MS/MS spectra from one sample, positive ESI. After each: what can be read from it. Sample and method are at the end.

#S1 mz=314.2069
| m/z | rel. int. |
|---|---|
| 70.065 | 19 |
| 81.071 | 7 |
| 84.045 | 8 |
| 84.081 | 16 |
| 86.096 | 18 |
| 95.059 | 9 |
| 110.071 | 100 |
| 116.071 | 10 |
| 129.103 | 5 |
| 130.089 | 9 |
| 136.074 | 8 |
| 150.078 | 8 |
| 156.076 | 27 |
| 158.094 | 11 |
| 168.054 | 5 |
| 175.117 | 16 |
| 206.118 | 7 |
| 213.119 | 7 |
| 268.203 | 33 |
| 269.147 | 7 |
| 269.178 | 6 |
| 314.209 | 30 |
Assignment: Ion formula C15H28N3O4+; adduct and structure open. Another ion of the same compound would help confirm this. Elutes at 182 s.
Annotated peaks: 70.065: C4H8N+ | 81.071: C6H9+ | 84.045: C4H6NO+ | 84.081: C5H10N+ | 86.096: C5H12N+ | 95.059: C5H7N2+ | 110.071: C5H8N3+ | 116.071: C5H10NO2+ | 129.103: C6H13N2O+ | 156.076: C6H10N3O2+ | 206.118: C12H16NO2+ | 314.209: C15H28N3O4+ precursor

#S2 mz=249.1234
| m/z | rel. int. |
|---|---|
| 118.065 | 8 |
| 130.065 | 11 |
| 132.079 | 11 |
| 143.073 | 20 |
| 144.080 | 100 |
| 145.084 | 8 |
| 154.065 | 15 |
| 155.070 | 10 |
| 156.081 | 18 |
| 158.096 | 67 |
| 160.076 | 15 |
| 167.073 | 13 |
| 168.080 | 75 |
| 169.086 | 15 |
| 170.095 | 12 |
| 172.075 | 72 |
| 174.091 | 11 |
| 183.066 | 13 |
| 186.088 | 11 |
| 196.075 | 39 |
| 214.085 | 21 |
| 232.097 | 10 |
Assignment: C13H17N2O3+; most likely C13H16N2O3 as [M+H]+. No structure assigned. Elutes at 184 s.
Ranked candidates for C13H16N2O3 [M+H]+: 2-amino-3-[2-(2-hydroxyethyl)-1H-indol-3-yl]propanoic acid, NC(Cc1c(CCO)[nH]c2ccccc12)C(=O)O (0.26) | NC(CC12COCC1Nc1ccccc12)C(=O)O (0.06) | NC(CC12CCOC1Nc1ccccc12)C(=O)O (0.04) | NC(CC12OCCC1Nc1ccccc12)C(=O)O (0.04) | other (0.60)
Annotated peaks: 118.065: C8H8N+ | 130.065: C9H8N+ | 132.079: C9H10N+ | 143.073: C10H9N+• | 144.080: C10H10N+ | 154.065: C11H8N+ (loss of C2H9NO3) | 155.070: C8H11O3+ (loss of C5H6N2) | 156.081: C11H10N+ (loss of C2H7NO3) | 158.096: C11H12N+ (loss of C2H5NO3) | 160.076: C10H10NO+ (loss of C3H7NO2) | 167.073: C12H9N+• | 168.080: C12H10N+ (loss of CH7NO3) | 170.095: C12H12N+ (loss of CH5NO3) | 172.075: C11H10NO+ (loss of C2H7NO2) | 174.091: C11H12NO+ (loss of C2H5NO2) | 196.075: C13H10NO+ (loss of 2 H2O + NH3) | 214.085: C13H12NO2+ (loss of H2O + NH3) | 232.097: C13H14NO3+ (loss of NH3)

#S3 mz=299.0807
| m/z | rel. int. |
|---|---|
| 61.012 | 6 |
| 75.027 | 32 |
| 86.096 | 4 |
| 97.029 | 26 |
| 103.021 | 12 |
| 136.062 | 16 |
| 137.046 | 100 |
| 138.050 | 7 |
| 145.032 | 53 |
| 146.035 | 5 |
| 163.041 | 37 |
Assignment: Putatively 5'-Methylthioinosine (C11H14N4O4S, [M+H]+): CSCC1OC(n2cnc3c(=O)[nH]cnc32)C(O)C1O. Elutes at 190 s.
Annotated peaks: 75.027: C3H7S+ | 97.029: C5H5O2+ | 103.021: C4H7OS+ | 137.046: C5H5N4O+ (piece *n1cnc2c(=O)[nH]cnc21) | 145.032: C6H9O2S+ | 163.041: C6H11O3S+ (piece *C1OC(CSC)C(O)C1O)

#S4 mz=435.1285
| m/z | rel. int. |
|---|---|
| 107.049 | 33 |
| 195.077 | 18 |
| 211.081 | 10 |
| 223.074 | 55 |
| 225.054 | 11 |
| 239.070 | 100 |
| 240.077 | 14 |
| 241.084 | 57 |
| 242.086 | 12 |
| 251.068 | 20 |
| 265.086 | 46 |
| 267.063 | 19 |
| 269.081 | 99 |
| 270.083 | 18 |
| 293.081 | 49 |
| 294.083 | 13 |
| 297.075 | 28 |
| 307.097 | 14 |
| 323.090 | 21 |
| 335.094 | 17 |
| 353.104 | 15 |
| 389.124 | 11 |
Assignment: C21H23O10+; most likely C21H22O10 as [M+H]+. No structure assigned. Elutes at 197 s.
Ranked candidates for C21H22O10 [M+H]+: O=C1c2ccc(O)c(C3OC(CO)C(O)C(O)C3O)c2OC1(O)Cc1ccc(O)cc1 (0.24) | other (0.76)
Annotated peaks: 107.049: C7H7O+ | 211.081: C7H15O7+ | 223.074: C15H11O2+ | 225.054: C14H9O3+ | 239.070: C15H11O3+ | 240.077: C15H12O3+• | 265.086: C17H13O3+ | 267.063: C16H11O4+ | 269.081: C16H13O4+ | 293.081: C18H13O4+ | 297.075: C17H13O5+ | 307.097: C19H15O4+ | 323.090: C19H15O5+ | 389.124: C20H21O8+ (loss of CH2O2)

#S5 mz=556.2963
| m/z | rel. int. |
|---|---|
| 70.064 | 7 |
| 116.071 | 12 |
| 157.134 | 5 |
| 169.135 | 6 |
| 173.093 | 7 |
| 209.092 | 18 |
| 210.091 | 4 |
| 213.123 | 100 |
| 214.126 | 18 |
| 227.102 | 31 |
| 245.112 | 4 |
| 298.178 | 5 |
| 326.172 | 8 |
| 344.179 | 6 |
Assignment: C25H42N5O9+; most likely C25H41N5O9 as [M+H]+. No structure assigned. Elutes at 203 s.
Ranked candidates for C25H41N5O9 [M+H]+: CC(=O)NC(C(=O)NC(C(=O)NC(C(=O)N1CCCC1C(=O)N1CCCC1C(=O)O)C(C)C)C(C)O)C(C)O (in silico) (0.21) | other (0.79)
Annotated peaks: 116.071: C5H10NO2+ | 157.134: C8H17N2O+ | 209.092: C10H13N2O3+ | 210.091: C14H12NO+ | 213.123: C10H17N2O3+ | 227.102: C10H15N2O4+ | 245.112: C10H17N2O5+

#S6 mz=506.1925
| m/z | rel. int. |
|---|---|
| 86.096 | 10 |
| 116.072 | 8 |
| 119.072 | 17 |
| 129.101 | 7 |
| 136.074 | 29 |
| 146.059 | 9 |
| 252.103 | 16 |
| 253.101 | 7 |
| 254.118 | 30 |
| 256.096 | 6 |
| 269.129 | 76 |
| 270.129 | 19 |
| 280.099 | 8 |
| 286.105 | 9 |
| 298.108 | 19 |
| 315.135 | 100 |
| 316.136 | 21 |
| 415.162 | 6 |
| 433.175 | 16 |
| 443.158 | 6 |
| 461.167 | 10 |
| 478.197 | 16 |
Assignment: C27H28N3O7+; most likely C27H27N3O7 as [M+H]+. No structure assigned. Elutes at 206 s.
Ranked candidates for C27H27N3O7 [M+H]+: NC1Cc2ccc(O)c(c2)Oc2ccc(cc2)CC(C(=O)O)NC(=O)C(Cc2ccc(O)cc2)NC1=O (in silico) (0.14) | NC1Cc2ccc(cc2)Oc2cc(ccc2O)CC(C(=O)O)N=C(O)C(Cc2ccc(O)cc2)N=C1O (in silico) (0.03) | other (0.83)
Annotated peaks: 86.096: C5H12N+ | 119.072: C8H9N+• | 129.101: C6H13N2O+ | 136.074: C8H10NO+ | 253.101: C20H13+ | 254.118: C16H16NO2+ | 256.096: C15H14NO3+ | 269.129: C16H17N2O2+ | 298.108: C17H16NO4+ | 315.135: C20H17N3O+• | 433.175: C25H25N2O5+ (loss of C2H3NO2) | 443.158: C26H23N2O5+ (loss of CH5NO2) | 478.197: C26H28N3O6+ (loss of CO)

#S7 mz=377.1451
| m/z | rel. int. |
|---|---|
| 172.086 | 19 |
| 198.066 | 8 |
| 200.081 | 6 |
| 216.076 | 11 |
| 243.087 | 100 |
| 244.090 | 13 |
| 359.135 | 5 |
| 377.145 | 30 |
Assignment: Riboflavin, C17H20N4O6, [M+H]+, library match (level 2). SMILES Cc1cc2nc3c(=O)[nH]c(=O)nc-3n(CC(O)C(O)C(O)CO)c2cc1C Regioisomers cannot be ruled out by MS2. Elutes at 208 s.
Annotated peaks: 172.086: C10H10N3+ | 198.066: C11H8N3O+ | 200.081: C11H10N3O+ | 243.087: C12H11N4O2+ (piece *n1c2nc(=O)[nH]c(=O)c-2nc2cc(C)c(C)cc21) | 359.135: C17H19N4O5+ (loss of H2O) | 377.145: C17H21N4O6+ precursor

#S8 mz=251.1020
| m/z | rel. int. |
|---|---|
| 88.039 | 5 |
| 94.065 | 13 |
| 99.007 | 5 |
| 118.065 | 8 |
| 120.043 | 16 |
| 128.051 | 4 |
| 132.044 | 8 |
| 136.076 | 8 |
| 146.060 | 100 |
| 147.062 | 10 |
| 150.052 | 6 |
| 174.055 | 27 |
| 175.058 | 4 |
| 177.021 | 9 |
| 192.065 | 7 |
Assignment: Level 3: C12H14N2O4 | [M+H]+ | CC(=O)NC(CC(=O)c1ccccc1N)C(=O)O or isomer. Elutes at 215 s.
Annotated peaks: 88.039: C3H6NO2+ | 94.065: C6H8N+ | 99.007: C4H3O3+ | 120.043: C7H6NO+ | 132.044: C8H6NO+ | 136.076: C8H10NO+ | 146.060: C9H8NO+ | 174.055: C10H8NO2+ (loss of C2H7NO2) | 192.065: C10H10NO3+ (loss of C2H5NO)

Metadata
Sample origin: Acinonyx jubatus
Acquired on: maXis
Method: C18 positive ESI maXis
Treatment: original diet (Special Beef)
Material: feces
Health: unhealthy
Data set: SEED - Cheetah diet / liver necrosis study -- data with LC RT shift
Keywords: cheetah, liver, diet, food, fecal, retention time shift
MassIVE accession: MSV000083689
